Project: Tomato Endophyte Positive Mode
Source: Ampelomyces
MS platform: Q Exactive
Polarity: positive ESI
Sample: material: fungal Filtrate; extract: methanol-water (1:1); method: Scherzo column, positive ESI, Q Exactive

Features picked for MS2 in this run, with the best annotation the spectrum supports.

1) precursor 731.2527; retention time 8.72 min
peak 106.0651 / 1.000 "C7H8N+"
peak 160.0427 / 0.185 "C6H10NO2S+"
peak 173.0710 / 0.124 "C10H9N2O+"
peak 178.0862 / 0.100 "C10H12NO2+"
peak 200.0376 / 0.079 "C8H10NO3S+"
peak 201.0658 / 0.152
peak 223.1078 / 0.109 "C11H15N2O3+"
peak 249.0902 / 0.103
peak 259.0707 / 0.091
peak 333.0901 / 0.186
Identity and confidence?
Ion formula C33H43N6O9S2+; adduct and structure open. Class: Carboxylic acids and derivatives. (p = 0.92)

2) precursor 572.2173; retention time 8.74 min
peak 106.0651 / 1.000 "C7H8N+"
peak 118.0650 / 0.064 "C8H8N+"
peak 160.0427 / 0.075 "C6H10NO2S+"
peak 163.0866 / 0.067 "C9H11N2O+"
peak 173.0709 / 0.071 "C10H9N2O+"
peak 178.0862 / 0.132 "C10H12NO2+"
peak 201.0658 / 0.075
peak 206.0811 / 0.061 "C11H12NO3+"
peak 223.1078 / 0.188 "C11H15N2O3+"
peak 333.0900 / 0.147
Best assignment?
C27H34N5O7S+; most likely C27H33N5O7S as [M+H]+. No structure assigned. (p = 0.94)

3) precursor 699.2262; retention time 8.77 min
peak 106.0651 / 1.000 "C7H8N+"
peak 118.0650 / 0.054 "C8H8N+"
peak 160.0427 / 0.157 "C6H10NO2S+"
peak 163.0866 / 0.049 "C9H11N2O+"
peak 173.0709 / 0.061 "C10H9N2O+"
peak 174.0549 / 0.066 "C10H8NO2+"
peak 201.0658 / 0.087
peak 259.0703 / 0.047
peak 333.0901 / 0.138
peak 350.1169 / 0.096
What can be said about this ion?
C32H39N6O8S2+; most likely C32H38N6O8S2 as [M+H]+. No structure assigned. Class: Peptidomimetics. (p = 0.89).
Candidates, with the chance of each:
  0.47 CC1(C)SC(C(NC(=O)C(N)c2ccccc2)C(=O)NC(C(=O)NC2C(=O)N3C2SC(C)(C)C3C(=O)O)c2ccccc2)NC1C(=O)O as [M+H]+
  0.20 Ampicillin, CC1(C)SC2C(NC(=O)C(N)c3ccccc3)C(=O)N2C1C(=O)O as [2M+H]+
  0.33 not listed

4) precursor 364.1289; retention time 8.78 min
peak 91.0542 / 0.316 "C7H7+"
peak 118.0651 / 0.775 "C8H8N+"
peak 146.0600 / 0.155 "C9H8NO+"
peak 164.0706 / 1.000 "C9H10NO2+"
peak 173.0709 / 0.114 "C10H9N2O+"
peak 192.0654 / 0.174 "C10H10NO3+"
peak 206.0965 / 0.229 "C15H12N+"
peak 231.0763 / 0.059 "C12H11N2O3+"
peak 261.1019 / 0.241 "C17H13N2O+"
peak 364.1292 / 0.316 "precursor"
Annotation?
Ion formula C20H18N3O4+; adduct and structure open. (p = 0.91)

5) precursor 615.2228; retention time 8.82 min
peak 106.0651 / 1.000 "C7H8N+"
peak 114.0372 / 0.068 "C5H8NS+"
peak 118.0651 / 0.052 "C8H8N+"
peak 146.0600 / 0.094 "C9H8NO+"
peak 160.0428 / 0.160 "C6H10NO2S+"
peak 191.0815 / 0.080 "C10H11N2O2+"
peak 201.0659 / 0.086
peak 203.0815 / 0.066 "C11H11N2O2+"
peak 266.1133 / 0.165 "C12H16N3O4+"
peak 333.0899 / 0.085
What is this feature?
C28H35N6O8S+; most likely C28H34N6O8S as [M+H]+. No structure assigned. Class: Polypeptides. (p = 0.98).
Candidates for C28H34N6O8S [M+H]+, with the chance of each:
  0.22 CC1(C)SC(C(NC(=O)C(N)c2ccccc2)C(=O)NC(C(=O)NCC(=O)NCC(=O)O)c2ccccc2)NC1C(=O)O (in silico)
  0.78 not listed

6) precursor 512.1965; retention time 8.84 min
peak 106.0651 / 1.000 "C7H8N+"
peak 114.0371 / 0.132 "C5H8NS+"
peak 118.0650 / 0.054 "C8H8N+"
peak 128.0528 / 0.058 "C6H10NS+"
peak 143.0638 / 0.072 "C6H11N2S+"
peak 145.0793 / 0.053 "C6H13N2S+"
peak 160.0426 / 0.279 "C6H10NO2S+"
peak 189.0691 / 0.447
peak 305.0947 / 0.066 "C15H17N2O3S+"
peak 322.1219 / 0.062
Best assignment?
C25H30N5O5S+; most likely C25H29N5O5S as [M+H]+. No structure assigned. (p = 0.92)

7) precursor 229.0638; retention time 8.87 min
peak 82.0652 / 0.101 "C5H8N+"
peak 86.0965 / 0.077
peak 108.0443 / 0.112 "C6H6NO+"
peak 125.0709 / 0.085 "C6H9N2O+"
peak 132.0114 / 0.038
peak 158.0271 / 0.096 "C6H8NO2S+ (loss of C3H5NO)"
peak 184.0426 / 0.042 "C8H10NO2S+ (loss of CH3NO)"
peak 186.0583 / 0.137 "C8H12NO2S+ (loss of HNCO)"
peak 212.0376 / 1.000 "C9H10NO3S+ (loss of NH3)"
peak 229.0641 / 0.766 "precursor"
What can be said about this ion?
Ion formula C9H13N2O3S+; adduct and structure open. Class: Carboxylic acids and derivatives. (p = 0.99)

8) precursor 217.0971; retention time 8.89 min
peak 70.0654 / 0.338 "C4H8N+"
peak 100.0392 / 1.000 "C4H6NO2+"
peak 118.0650 / 0.677 "C8H8N+ (loss of C4H5NO2)"
peak 120.0808 / 0.206 "C8H10N+ (loss of C4H3NO2)"
peak 130.0651 / 0.412 "C9H8N+ (loss of C3H5NO2)"
peak 157.0760 / 0.628 "C10H9N2+ (loss of C2H4O2)"
peak 158.0601 / 0.361 "C10H8NO+ (loss of C2H5NO)"
peak 172.1120 / 0.289
peak 175.0866 / 0.649 "C10H11N2O+ (loss of C2H2O)"
peak 189.0691 / 0.165
Annotation?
C12H13N2O2+; most likely C12H12N2O2 as [M+H]+. No structure assigned. (p = 0.97).
Candidates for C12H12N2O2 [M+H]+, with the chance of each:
  0.41 N-Acetyl-beta-oxotryptamine, CC(=O)NCC(=O)c1c[nH]c2ccccc12
  0.59 not listed

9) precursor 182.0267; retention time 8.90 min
peak 86.0058 / 0.035
peak 119.0491 / 0.038
peak 123.0440 / 0.054 "C7H7O2+ (loss of CHNS)"
peak 124.0215 / 0.056 "C6H6NS+ (loss of C2H2O2)"
peak 136.0215 / 0.095 "C7H6NS+ (loss of CH2O2)"
peak 136.0757 / 0.132
peak 152.0163 / 0.051 "C7H6NOS+ (loss of CH2O)"
peak 164.0164 / 1.000 "C8H6NOS+ (loss of H2O)"
peak 165.0548 / 0.030
peak 182.0270 / 0.812 "precursor"
Annotation?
C8H8NO2S+; most likely C8H7NO2S as [M+H]+. No structure assigned. (p = 0.86).
Candidates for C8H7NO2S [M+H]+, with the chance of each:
  0.21 OCc1ccc(-c2nccs2)o1 (in silico)
  0.79 not listed

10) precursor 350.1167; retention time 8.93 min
peak 87.0263 / 0.055 "C4H7S+"
peak 106.0651 / 0.129 "C7H8N+"
peak 114.0372 / 0.416 "C5H8NS+"
peak 118.0652 / 0.023
peak 160.0427 / 1.000 "C6H10NO2S+"
peak 191.0814 / 0.075 "C10H11N2O2+"
Best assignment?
Ion formula C16H20N3O4S+; adduct and structure open. Class: Lactams. (p = 1.00)

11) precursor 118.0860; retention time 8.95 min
peak 72.0810 / 0.102 "C4H10N+ (loss of CH2O2)"
peak 76.9331 / 0.021
peak 91.0542 / 0.018
peak 94.9436 / 0.017
peak 95.0490 / 0.016
peak 100.1119 / 0.009
peak 116.0574 / 0.010
peak 118.0861 / 1.000 "precursor"
Best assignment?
Ion formula C5H12NO2+; adduct and structure open. (p = 0.99)

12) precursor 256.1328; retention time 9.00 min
peak 130.0652 / 0.081 "C9H8N+"
peak 144.0807 / 0.092 "C10H10N+"
peak 156.0808 / 0.198 "C11H10N+"
peak 158.0601 / 0.311 "C10H8NO+ (loss of C6H10O)"
peak 182.0602 / 0.065 "C12H8NO+ (loss of C4H10O)"
peak 200.0705 / 0.541 "C12H10NO2+ (loss of C4H8)"
peak 212.1432 / 0.058 "C15H18N+ (loss of CO2)"
peak 214.1226 / 0.215 "C14H16NO+ (loss of C2H2O)"
peak 218.0813 / 0.135
peak 256.1330 / 1.000 "precursor"
Best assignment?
Ion formula C16H18NO2+; adduct and structure open. (p = 0.99)
